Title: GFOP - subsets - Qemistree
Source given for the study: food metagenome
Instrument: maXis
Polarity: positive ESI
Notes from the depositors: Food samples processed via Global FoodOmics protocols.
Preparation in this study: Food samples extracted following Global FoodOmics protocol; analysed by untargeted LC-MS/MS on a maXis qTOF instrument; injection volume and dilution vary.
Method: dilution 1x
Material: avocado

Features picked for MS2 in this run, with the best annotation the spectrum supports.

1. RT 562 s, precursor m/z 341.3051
95.0860 1.00 C7H11+
81.0712 0.86
109.1008 0.81 C8H13+
123.1167 0.34 C9H15+
122.0605 0.25
83.0854 0.23 C6H11+
97.1015 0.19 C7H13+
67.0552 0.14 C5H7+
79.0559 0.14
96.0886 0.13
Interpretation: Ion formula C21H41O3+; adduct and structure open.

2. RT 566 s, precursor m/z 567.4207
221.1541 1.00 C14H21O2+
165.0911 0.69 C10H13O2+
145.0995 0.35
567.4210 0.32 C40H55O2+ (precursor)
159.1151 0.32
119.0854 0.29 C9H11+
133.0997 0.29
121.1005 0.25
222.1573 0.24
203.1442 0.24 C14H19O+
Interpretation: Ion formula C40H55O2+; adduct and structure open.
Ranked candidates for C40H54O2 [M+H]+: CC(C=CC=C(C)C=CC1=C(C)CC(O)CC1(C)C)=CC=CC=C(C)C=CC=C(C)C=CC1C(C)=CC(=O)CC1(C)C, p=0.13; not listed, p=0.87

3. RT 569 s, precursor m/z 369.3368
95.0859 1.00 C7H11+
109.1015 0.65 C8H13+
81.0710 0.48
123.1174 0.27 C9H15+
83.0865 0.18 C6H11+
97.1016 0.17 C7H13+
137.1323 0.13 C10H17+
111.1168 0.11 C8H15+
309.3153 0.11 C21H41O+ (loss of C2H4O2)
67.0559 0.10
Interpretation: Ion formula C23H45O3+; adduct and structure open.

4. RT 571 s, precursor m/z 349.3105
95.0857 1.00 C7H11+
81.0709 0.79 C6H9+
109.1009 0.63 C8H13+
133.1017 0.42 C10H13+
123.1169 0.38 C9H15+
81.0339 0.37 C5H5O+
119.0860 0.28 C9H11+
93.0712 0.27
121.1007 0.27
135.1174 0.25
Interpretation: Ion formula C23H41O2+; adduct and structure open.

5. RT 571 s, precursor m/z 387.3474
95.0861 1.00 C7H11+
109.1015 0.77 C8H13+
81.0705 0.41 C6H9+
123.1169 0.29 C9H15+
97.1016 0.23 C7H13+
83.0864 0.18 C6H11+
137.1325 0.17 C10H17+
309.3148 0.12 C21H41O+ (loss of C2H6O3)
111.1175 0.12 C8H15+
67.0558 0.11
Interpretation: Likely formula C23H46O4 ([M+H]+, ion C23H47O4+). Class: Fatty Acyls.
Ranked candidates for C23H46O4 [M+H]+: CCCCCCCCCCCCCCCCCC(O)CC(O)COC(C)=O (in silico), p=0.19; not listed, p=0.81

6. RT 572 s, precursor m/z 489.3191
489.3186 1.00 C27H46NaO6+ (precursor)
429.2973 0.32 C25H42NaO4+ (loss of C2H4O2)
430.3012 0.09
121.1011 0.03
135.1167 0.03
95.0857 0.03 C7H11+
107.0857 0.02 C8H11+
109.1012 0.02 C8H13+
93.0700 0.02 C7H9+
175.1486 0.02 C13H19+
Interpretation: Likely formula C27H46O6 ([M+Na]+, ion C27H46NaO6+).
Ranked candidates for C27H46O6 [M+Na]+: CC(=O)OCCC(CCCC1(C)C(C)CCC2(C)C(COC(C)=O)CCCC12)COC(C)=O (in silico), p=0.11; CC(=O)OCCC(C)CCC1(C)C(C)C(OC(C)=O)C(OC(C)=O)C2C(C)(C)CCCC21C (in silico), p=0.05; not listed, p=0.84

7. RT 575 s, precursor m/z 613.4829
613.4824 1.00 C39H65O5+ (precursor)
335.2579 0.44 C21H35O3+
261.2209 0.21 C18H29O+
595.4702 0.14
337.2729 0.12 C21H37O3+
259.2043 0.12
135.1166 0.11
121.1008 0.10
133.1009 0.10 C10H13+
109.1011 0.10 C8H13+
Interpretation: Likely formula C39H64O5 ([M+H]+, ion C39H65O5+). Class: Glycerolipids.

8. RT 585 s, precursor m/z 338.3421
135.1168 1.00
338.3419 0.95 C22H44NO+ (precursor)
97.1020 0.90 C7H13+
83.0862 0.74 C6H11+
149.1325 0.68 C11H17+ (loss of C11H27NO)
121.1015 0.65
114.0917 0.64 C6H12NO+
95.0860 0.60 C7H11+
100.0763 0.60 C5H10NO+
107.0855 0.55 C8H11+
Interpretation: Ion formula C22H44NO+; adduct and structure open.

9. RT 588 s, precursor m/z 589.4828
311.2585 1.00 C19H35O3+
335.2585 0.73 C21H35O3+
589.4836 0.64 C37H65O5+ (precursor)
261.2215 0.47 C18H29O+
571.4730 0.40 C37H63O4+ (loss of H2O)
312.2615 0.22
135.1168 0.20
572.4772 0.17
336.2623 0.16
121.1009 0.15
Interpretation: Ion formula C37H65O5+; adduct and structure open. Class: Glycerolipids.

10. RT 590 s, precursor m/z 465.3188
465.3184 1.00 C25H46NaO6+ (precursor)
405.2970 0.32 C23H42NaO4+ (loss of C2H4O2)
386.3418 0.10
406.2999 0.08
95.0864 0.03 C7H11+
109.1022 0.03 C8H13+
387.3422 0.03
330.2794 0.02
81.0706 0.02 C6H9+
123.1169 0.02 C9H15+
Interpretation: Likely formula C25H46O6 ([M+Na]+, ion C25H46NaO6+).

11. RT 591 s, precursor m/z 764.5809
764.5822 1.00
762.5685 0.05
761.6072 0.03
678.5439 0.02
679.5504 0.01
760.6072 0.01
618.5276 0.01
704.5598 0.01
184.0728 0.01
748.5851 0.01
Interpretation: No annotation.

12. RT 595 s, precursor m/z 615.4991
615.4993 1.00 C39H67O5+ (precursor)
337.2740 0.44 C21H37O3+
335.2576 0.39 C21H35O3+
261.2213 0.23 C18H29O+
597.4885 0.21 C39H65O4+ (loss of H2O)
598.4927 0.12
135.1167 0.12
109.1013 0.11 C8H13+
121.1013 0.10
149.1330 0.09 C11H17+
Interpretation: Ion formula probably C39H67O5+.

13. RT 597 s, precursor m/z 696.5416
262.2532 1.00 C18H32N+
696.5499 0.35
516.4789 0.26 C34H62NO2+ (loss of C6H12O6)
336.2541 0.26 C20H34NO3+
263.2558 0.22
694.5446 0.22
693.5231 0.15
280.2609 0.12
517.4818 0.11
250.2524 0.10 C17H32N+
Interpretation: Likely formula C40H73NO8 ([M+H]+, ion C40H74NO8+).

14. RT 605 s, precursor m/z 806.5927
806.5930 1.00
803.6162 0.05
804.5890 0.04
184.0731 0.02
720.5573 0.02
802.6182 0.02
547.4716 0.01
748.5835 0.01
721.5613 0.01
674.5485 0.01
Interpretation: Unassigned.

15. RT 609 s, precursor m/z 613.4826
613.4828 1.00 C39H65O5+ (precursor)
335.2577 0.40 C21H35O3+
261.2209 0.22 C18H29O+
595.4725 0.16 C39H63O4+ (loss of H2O)
337.2732 0.13 C21H37O3+
135.1165 0.12
259.2056 0.12 C18H27O+
121.1011 0.11
133.1010 0.11 C10H13+
109.1014 0.11 C8H13+
Interpretation: Ion formula C39H65O5+; adduct and structure open.

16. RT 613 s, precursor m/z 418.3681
418.3683 1.00 C27H48NO2+ (precursor)
194.1174 0.26 C11H16NO2+
372.3632 0.23 C26H46N+ (loss of CH2O2)
138.0547 0.12 C7H8NO2+
316.2994 0.11 C22H38N+ (loss of C5H10O2)
330.3165 0.09 C23H40N+ (loss of C4H8O2)
373.3658 0.07
182.1167 0.06
136.1117 0.05 C9H14N+
304.3022 0.03
Interpretation: Ion formula C27H48NO2+; adduct and structure open.

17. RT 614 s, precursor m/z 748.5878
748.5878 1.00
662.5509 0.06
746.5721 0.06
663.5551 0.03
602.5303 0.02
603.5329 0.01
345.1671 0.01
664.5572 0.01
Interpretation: Not annotated.

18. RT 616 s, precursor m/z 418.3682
418.3684 1.00 C27H48NO2+ (precursor)
372.3629 0.39 C26H46N+ (loss of CH2O2)
194.1173 0.32 C11H16NO2+
304.2998 0.11 C21H38N+ (loss of C6H10O2)
373.3651 0.10
136.1125 0.08 C9H14N+
316.2998 0.07 C22H38N+ (loss of C5H10O2)
182.1180 0.06 C10H16NO2+
148.1120 0.05 C10H14N+
195.1200 0.04
Interpretation: Ion formula C27H48NO2+; adduct and structure open.

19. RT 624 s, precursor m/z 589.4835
311.2581 1.00 C19H35O3+
335.2576 0.83 C21H35O3+
589.4817 0.82 C37H65O5+ (precursor)
261.2215 0.60 C18H29O+
571.4725 0.47 C37H63O4+ (loss of H2O)
135.1165 0.24
312.2619 0.24
109.1014 0.20 C8H13+
572.4771 0.20
149.1322 0.19 C11H17+
Interpretation: Ion formula C37H65O5+; adduct and structure open.

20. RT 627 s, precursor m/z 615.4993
615.4985 1.00 C39H67O5+ (precursor)
337.2738 0.41 C21H37O3+
335.2566 0.34
612.5344 0.30
597.4881 0.26 C39H65O4+ (loss of H2O)
261.2220 0.23 C18H29O+
109.1014 0.15 C8H13+
613.5356 0.14
598.4932 0.12
338.2784 0.12
Interpretation: Ion formula probably C39H67O5+.

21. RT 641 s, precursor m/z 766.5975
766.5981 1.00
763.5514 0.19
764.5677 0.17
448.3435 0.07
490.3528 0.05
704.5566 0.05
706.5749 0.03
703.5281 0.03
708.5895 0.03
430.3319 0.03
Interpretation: Unknown.

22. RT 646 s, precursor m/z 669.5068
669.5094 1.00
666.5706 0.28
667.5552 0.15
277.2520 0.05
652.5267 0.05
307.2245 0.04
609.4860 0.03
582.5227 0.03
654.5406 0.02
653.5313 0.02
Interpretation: Unknown.

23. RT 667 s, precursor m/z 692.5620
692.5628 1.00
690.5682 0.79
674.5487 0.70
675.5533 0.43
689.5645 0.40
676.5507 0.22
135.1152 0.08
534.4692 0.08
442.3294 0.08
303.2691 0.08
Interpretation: Unassigned.

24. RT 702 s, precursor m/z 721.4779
148.9970 1.00 C2H7NaO4P+
721.4767 0.90 C39H71NaO8P+ (precursor)
595.4694 0.65
597.4872 0.36 C37H66NaO4+ (loss of C2H5O4P)
599.5026 0.34 C37H68NaO4+ (loss of C2H3O4P)
596.4736 0.32
573.4871 0.32
598.4885 0.12
574.4911 0.12
467.2536 0.09 C23H41NaO6P+
Interpretation: Likely formula C39H71O8P ([M+Na]+, ion C39H71NaO8P+).
Ranked candidates for C39H71O8P [M+Na]+: CCC=CCC=CCC=CCCCCCCCC(=O)OC(COC(=O)CCCCCCCCCCCCCCC)COP(=O)(O)OCC, p=0.30; CCC=CCC=CCC=CCCCCCCCC(=O)OCC(COP(=O)(O)OCC)OC(=O)CCCCCCCCCCCCCCC (in silico), p=0.06; CCCCC=CCCCCCCCC(=O)OCC(COP(=O)(O)OCC)OC(=O)CCCCCCCCCC=CCC=CCCCCC, p=0.05; not listed, p=0.59

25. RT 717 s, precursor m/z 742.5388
599.5039 1.00 C39H67O4+ (loss of C2H10NO4P)
148.9973 0.85
621.4871 0.83 C34H70O7P+ (loss of C7H7NO)
739.5466 0.38
600.5040 0.33
740.5509 0.24
573.4863 0.19 C37H65O4+ (loss of C4H12NO4P)
467.2553 0.18
622.4933 0.12
263.2376 0.10 C18H31O+
Interpretation: Ion formula C41H77NO8P+; adduct and structure open.
Ranked candidates for C41H73O8P [M+NH4]+: CCCCCC=CCC=CCCCCCCCC(=O)OCC(COP(=O)(O)OCC)OC(=O)CCCCCCCC=CCC=CCCCCC, p=0.30; CCCC=CCC=CCCCCCCCC(=O)OCC(COP(=O)(O)OCC)OC(=O)CCCCCCCCCC=CCC=CCCCCC, p=0.03; not listed, p=0.67

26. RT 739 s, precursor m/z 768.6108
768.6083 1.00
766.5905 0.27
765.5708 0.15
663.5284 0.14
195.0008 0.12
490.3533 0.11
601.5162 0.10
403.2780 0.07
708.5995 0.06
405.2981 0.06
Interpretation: Unassigned.

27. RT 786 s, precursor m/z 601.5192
601.5190 1.00 C39H69O4+ (precursor)
95.0859 0.13 C7H11+
135.1160 0.11
263.2366 0.10 C18H31O+
265.2516 0.10
109.1016 0.10 C8H13+
121.1007 0.09
81.0712 0.06
149.1333 0.05 C11H17+
123.1176 0.05 C9H15+
Interpretation: Likely formula C39H70O5 ([M+H-H2O]+, ion C39H69O4+).

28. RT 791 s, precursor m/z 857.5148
283.0185 1.00 C6H13NaO9P+
857.5140 0.30 C43H79NaO13P+ (precursor)
575.5035 0.19
601.5189 0.13
576.5068 0.11
284.0226 0.08
597.4846 0.05
602.5234 0.04
577.5112 0.03
599.5015 0.02
Interpretation: Likely formula C43H79O13P ([M+Na]+, ion C43H79NaO13P+).
